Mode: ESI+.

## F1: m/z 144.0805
75.0357 7
79.0677 11
81.0794 8
85.8753 7
86.8765 9
89.0353 16
91.0546 30 C7H7+
92.0532 5
101.0398 10 C8H5+
103.0493 9
103.0557 7
104.0753 8
115.0536 89 C9H7+
116.0576 23
117.0574 61
118.0671 18
119.0534 6
119.1576 11
121.9621 9
126.0466 16
127.0539 19 C10H7+
127.0790 5
128.0538 23
129.0382 10
129.0588 10
133.0498 7
134.0572 10
139.8807 7
140.0453 8
141.0563 19
142.0649 31
144.0782 100 C10H10N+ (precursor)
Result: The ion is C10H10N+. tR 1.4 min.

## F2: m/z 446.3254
100.0760 8 C5H10NO+
109.1051 4
110.0664 6
116.0751 5
128.0706 24 C6H10NO2+
135.1182 5
135.9499 4
137.1019 5
140.1096 7
156.1014 5 C8H14NO2+
161.1330 10 C12H17+
165.0948 6
175.0166 4
198.0601 5
205.1012 5 C16H13+
255.2127 6
260.1356 4
271.2043 5 C19H27O+
272.2114 5
273.2206 7 C19H29O+
279.0593 5
292.1664 4
301.1151 5
301.2050 5
312.1629 5
331.2296 4
348.1147 5
354.1338 5
387.0807 5
393.2844 5
412.3246 5
426.8025 5
428.3152 100 C27H42NO3+
429.3190 35
430.3308 85
431.3307 13
Result: The ion is C27H44NO4+. Likely class: Steroids and steroid derivatives. tR 5.7 min.

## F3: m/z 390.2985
105.0697 30 C8H9+
107.0862 17 C8H11+
119.0845 33 C9H11+
121.1002 17 C9H13+
131.0861 20 C10H11+
135.0787 19 C9H11O+
135.1153 22 C10H15+
145.1010 37 C11H13+
147.1168 21 C11H15+
149.1326 27 C11H17+
159.1153 19 C12H15+
163.1485 31 C12H19+
171.1166 17 C13H15+
179.1029 22
193.1214 16 C12H17O2+
209.1338 23 C16H17+
213.1633 17 C16H21+
215.1791 16 C16H23+
227.1399 30
233.1894 18 C16H25O+
239.1778 19
245.1534 46 C16H21O2+
246.1547 21
247.1668 21 C16H23O2+
255.1674 19
295.2458 16
309.2573 80 C23H33+
310.2609 17
319.2427 24 C24H31+
337.2504 79 C24H33O+
338.2558 26
355.2617 100 C24H35O2+
356.2630 26
372.2911 19 C24H38NO2+
373.2786 18
390.3002 22 C24H40NO3+ (precursor)
Result: Best ion formula, uncertain: C24H40NO3+. Likely class: Steroids and steroid derivatives. tR 5.9 min.

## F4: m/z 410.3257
105.0708 10 C8H9+
107.0844 17 C8H11+
125.1326 11 C9H17+
147.1151 23 C11H15+
148.1228 14
159.1106 13
163.1249 14
163.1474 19 C12H19+
172.0759 11 C11H10NO+
177.1325 11
181.0903 11
187.1317 12 C10H19O3+
195.1396 20
199.1470 13 C15H19+
203.1700 11
207.1386 14 C13H19O2+
221.1575 14
223.1425 12
232.9274 11
235.1742 11
247.1674 15
275.1954 17
311.2748 17 C23H35+
315.2311 12 C21H31O2+
323.2248 16
339.2645 13 C24H35O+
356.6819 11
357.2785 100 C24H37O2+
358.2794 26
359.2734 12
360.2458 12
374.3037 88 C24H40NO2+
375.3066 17
385.0107 12
392.3168 27 C24H42NO3+
393.3061 23
Result: The ion is C24H44NO4+. Likely class: Steroids and steroid derivatives. tR 6.5 min.

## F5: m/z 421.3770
109.1013 6 C8H13+
110.0595 5 C6H8NO+
124.0758 6 C7H10NO+
156.0775 5
166.1217 5 C10H16NO+
302.2810 4 C21H36N+
318.2757 6 C21H36NO+
330.2782 22
331.2794 4
358.3466 16 C25H44N+
384.3247 5
385.3569 30 C26H45N2+
386.3407 45 C26H44NO+
387.3453 17
401.3528 9
403.3672 100 C26H47N2O+
404.3700 28
Result: Best ion formula, uncertain: C26H49N2O2+. tR 8.7 min.

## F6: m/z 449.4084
101.0599 4 C5H9O2+
114.1284 17 C7H16N+
147.0828 4
150.0907 6 C9H12NO+
164.1061 5 C10H14NO+
168.8036 5
175.1136 7
198.0657 4
215.1828 5
218.1496 5
226.9234 4
250.1692 5
257.8834 5
288.9813 4
293.1831 4
305.2096 4
321.1679 4
323.0591 4
330.2787 4
346.2036 4
347.2031 4
353.3038 4
358.3451 9 C25H44N+
384.3148 13
385.3354 5
386.3413 7 C26H44NO+
388.3569 5 C26H46NO+
389.2312 7
401.1745 4
401.3564 7
429.3831 32
430.3868 15
431.3992 100 C28H51N2O+
432.4004 24
432.4519 6
433.4052 5
Result: Best formula C28H52N2O2 as [M+H]+; not identified further. tR 9.0 min.

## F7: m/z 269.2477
91.0539 11 C7H7+
92.0611 6
93.0706 44 C7H9+
94.0752 7
95.0848 47 C7H11+
96.0888 13
98.9828 17
105.0703 15 C8H9+
107.0855 42 C8H11+
108.0882 13
109.1012 38 C8H13+
110.1050 13
111.0795 8 C7H11O+
113.0921 8
121.1002 100 C9H13+
122.1059 12
123.1154 12 C9H15+
131.0013 7
133.1009 6 C10H13+
135.1173 39 C10H15+
136.1191 10
137.1298 6
149.1322 26
151.1496 10
156.1552 7
159.0149 6
163.1501 15
177.2009 7
185.1332 7
191.1769 7 C14H23+
210.1307 6
229.0697 7
233.2249 9 C17H29+
249.2209 7
251.2357 20 C17H31O+
269.2477 16 C17H33O2+ (precursor)
Result: The ion is C17H33O2+. tR 9.1 min.

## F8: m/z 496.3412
95.0905 5
104.1076 22 C5H14NO+
125.0000 4 C2H6O4P+
166.0596 4
184.0742 100
185.0808 6 C9H13O4+
258.1115 4
267.1618 6
299.1368 4
307.1660 4 C14H28O5P+
313.2727 7 C19H37O3+
321.2840 4
339.1655 5
478.3346 8
480.5029 6
496.3425 19 C24H51NO7P+ (precursor)
Result: The ion is C24H51NO7P+. Likely class: Glycerophospholipids. tR 9.2 min.

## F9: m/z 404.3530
75.0151 9
93.0714 15
98.0973 25 C6H12N+
99.0965 10
109.1007 17 C8H13+
125.0837 10
126.0905 86 C7H12NO+
128.1107 11
133.1026 18
136.0782 21
137.0390 10
138.0900 16 C8H12NO+
149.0953 11 C10H13O+
150.0904 11 C9H12NO+
152.1112 10
153.1073 9
160.9530 10
163.0783 9
166.1232 13 C10H16NO+
178.0670 10
208.1671 13 C13H22NO+
247.2445 10
250.2228 9
255.2026 9
295.7037 12
330.2812 19 C22H36NO+
331.2809 10
355.1783 10
358.3491 18 C25H44N+
359.2430 9
360.3304 10
385.3597 25
386.3419 28 C26H44NO+
387.3469 21
388.3474 10
404.3517 100 C26H46NO2+ (precursor)
Result: Formula C26H45NO2 ([M+H]+), rings plus double bonds: 5. No structure assigned. tR 9.5 min.

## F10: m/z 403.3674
96.0416 22
98.0979 21 C6H12N+
110.0592 38 C6H8NO+
124.0754 57 C7H10NO+
126.0910 55 C7H12NO+
128.1046 18 C7H14NO+
133.0998 22 C10H13+
135.1159 20 C10H15+
138.0943 21
145.9807 15
150.0914 25 C9H12NO+
152.1062 25 C9H14NO+
159.1141 21
164.1087 21
175.0297 19
178.1217 19 C11H16NO+
206.1301 15
218.1525 17 C14H20NO+
232.1786 19
246.1764 19
246.2172 16
274.2138 16 C18H28NO+
276.2339 18 C18H30NO+
302.2799 16 C21H36N+
318.2806 20 C21H36NO+
327.2476 16
330.2763 28 C22H36NO+
333.0204 15
343.1477 18
356.3246 18
358.3461 17 C25H44N+
370.3398 19
385.3588 50 C26H45N2+
386.3439 99 C26H44NO+
387.3483 29
403.3662 100 C26H47N2O+ (precursor)
Result: Best ion formula, uncertain: C26H47N2O+. tR 9.6 min.
Candidates for C26H46N2O [M+H]+, with the chance of each: Cyclovirobuxine D, CNC(C)C1C(O)CC2(C)C3CCC4C(C)(C)C(NC)CCC45CC35CCC12C: 23%; something else: 77%

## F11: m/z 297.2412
85.8861 15
91.0548 31 C7H7+
93.0692 25 C7H9+
94.0736 14
95.0861 55 C7H11+
97.0626 22 C6H9O+
105.0683 19 C8H9+
107.0850 72 C8H11+
108.0834 20
109.1009 79 C8H13+
111.0798 31 C7H11O+
117.0717 18
119.0868 36 C9H11+
121.1000 38 C9H13+
123.0817 23 C8H11O+
123.1168 24 C9H15+
131.0849 25 C10H11+
135.1167 32 C10H15+
139.1138 21
143.1482 15
145.1088 15
145.1289 19
147.1120 20
147.9297 14
149.1328 100 C11H17+
159.1170 26 C12H15+
161.1313 25 C12H17+
163.1460 14 C12H19+
167.1397 22
170.9169 15
174.1387 15
204.8642 14
219.2143 14
251.2373 19 C17H31O+
279.2333 14 C18H31O2+
280.2285 43
Result: Best ion formula, uncertain: C18H33O3+. tR 10.0 min.

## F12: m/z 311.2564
72.9138 4
93.0683 10 C7H9+
94.9461 4
95.0847 100 C7H11+
96.0888 10
97.1019 8 C7H13+
105.0701 6 C8H9+
106.9229 5
107.0843 20 C8H11+
109.1011 28 C8H13+
110.0586 5
110.1056 11
111.1143 6
114.9805 4
121.1001 33 C9H13+
122.1034 6
123.1159 18 C9H15+
135.1145 25 C10H15+
137.1318 5 C10H17+
149.1302 16 C11H17+
163.1433 10
177.1669 7
191.1749 6
223.1027 4
233.2221 7
251.2356 10 C17H31O+
292.2633 7
303.2076 4
Result: The ion is C19H35O3+. tR 10.3 min.

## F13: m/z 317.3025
47.0621 4
91.0545 6
93.0713 9 C7H9+
95.0845 80 C7H11+
96.0894 5
97.1001 24 C7H13+
105.0685 9
107.0836 14 C8H11+
109.1004 100 C8H13+
110.1033 8
111.1152 13 C8H15+
123.1146 25 C9H15+
125.1278 5
133.0999 6
137.1326 21 C10H17+
155.0676 4
207.2121 8
227.0592 4
263.2694 5 C19H35+
278.2206 4
281.2831 5 C19H37O+
Result: Ion C19H41O3+, likely [M+H]+ of C19H40O3; structure open. Likely class: Fatty Acyls. tR 11.1 min.

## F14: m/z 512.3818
95.0857 5 C7H11+
107.0851 5 C8H11+
109.1007 8 C8H13+
121.1011 5 C9H13+
123.1159 5 C9H15+
133.1007 4 C10H13+
135.1153 6 C10H15+
140.0671 5
142.0251 100 C2H9NO4P+
147.1153 18 C11H15+
149.1310 7 C11H17+
161.1309 11 C12H17+
175.1465 9 C13H19+
189.1632 5 C14H21+
201.1624 4 C15H21+
203.1775 5 C15H23+
243.2066 4
341.2984 5
369.3481 23 C27H45+
370.3517 9
371.3616 6 C27H47+
Result: Level 3: related to the [M+H]+ ion of a known compound, CC(C)CCCC(C)C1CCC2C3CC=C4CC(OP(=O)(O)OCCN)CCC4(C)C3CCC12C, with +H2 (+2.0157 Da). So [M+H]+ of C29H54NO4P. The formula is firmer than the structure. tR 11.3 min.

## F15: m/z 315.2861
93.0685 24 C7H9+
95.0843 16 C7H11+
97.0647 19 C6H9O+
97.1004 10 C7H13+
105.0674 8
107.0836 47 C8H11+
108.0878 11
109.1004 31 C8H13+
110.1042 10
111.0798 13 C7H11O+
111.1155 24 C8H15+
115.0727 9
121.0999 54 C9H13+
122.1038 12
123.1150 15 C9H15+
125.0943 10 C8H13O+
135.1150 100 C10H15+
136.1185 18
139.1103 28 C9H15O+
149.1315 89 C11H17+
150.1351 7
151.1434 13
153.1236 19
163.1462 45 C12H19+
165.1587 15
167.1416 20 C11H19O+
177.1617 30
181.1590 9
191.1776 16
195.1742 8
205.1935 18
209.1898 8
223.2025 18
247.2390 52 C18H31+
248.2431 13
265.2491 36 C18H33O+
Result: Ion C19H39O3+, likely [M+H]+ of C19H38O3; structure open. tR 12.0 min.

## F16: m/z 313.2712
91.0525 8 C7H7+
95.0850 29 C7H11+
97.0993 14 C7H13+
105.0686 15 C8H9+
107.0847 21 C8H11+
108.0883 7
109.1008 40 C8H13+
110.1016 7
119.0841 20 C9H11+
120.0866 7
121.0993 11 C9H13+
123.0787 9 C8H11O+
123.1153 39 C9H15+
133.1000 35 C10H13+
135.1154 17 C10H15+
137.0960 15 C9H13O+
137.1311 10 C10H17+
141.1259 100 C9H17O+
142.1305 11
147.1147 29 C11H15+
151.1106 11 C10H15O+
151.1474 13 C11H19+
161.1305 26 C12H17+
163.1454 19 C12H19+
165.1264 9 C11H17O+
167.1390 8
169.1570 22 C11H21O+
175.1453 11
179.1780 11 C13H23+
183.1734 14 C12H23O+
189.1615 7
207.1761 7
235.2398 14 C17H31+
245.2232 37 C18H29+
253.2495 31 C17H33O+
281.2462 8 C18H33O2+
Result: Ion C19H37O3+, likely [M+H]+ of C19H36O3; structure open. Likely class: Fatty Acyls. tR 12.3 min.

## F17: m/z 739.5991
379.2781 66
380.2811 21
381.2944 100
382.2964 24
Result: The ion is C42H84NaO8+. tR 12.4 min.

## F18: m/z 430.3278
103.0526 6 C8H7+
109.1028 4
120.0799 100 C8H10N+
121.0821 14
131.0495 6 C9H7O+
135.1164 5 C10H15+
149.0574 5 C9H9O2+
149.0957 7 C10H13O+
151.0752 5 C9H11O2+
165.0907 6 C10H13O2+
165.1600 4
166.0844 79 C9H12NO2+
167.0892 5
191.1063 5 C12H15O2+
192.1062 4
Result: Ion C27H44NO3+, likely [M+H]+ of C27H43NO3; structure open. Likely class: Carboxylic acids and derivatives. tR 12.5 min.

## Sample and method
Source: Homo sapiens
Acquired on: maXis
Study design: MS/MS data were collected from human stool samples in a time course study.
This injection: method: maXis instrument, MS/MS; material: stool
Data set: Human Stool Study from Human Stool
Tags: Human, Time Course, Stool
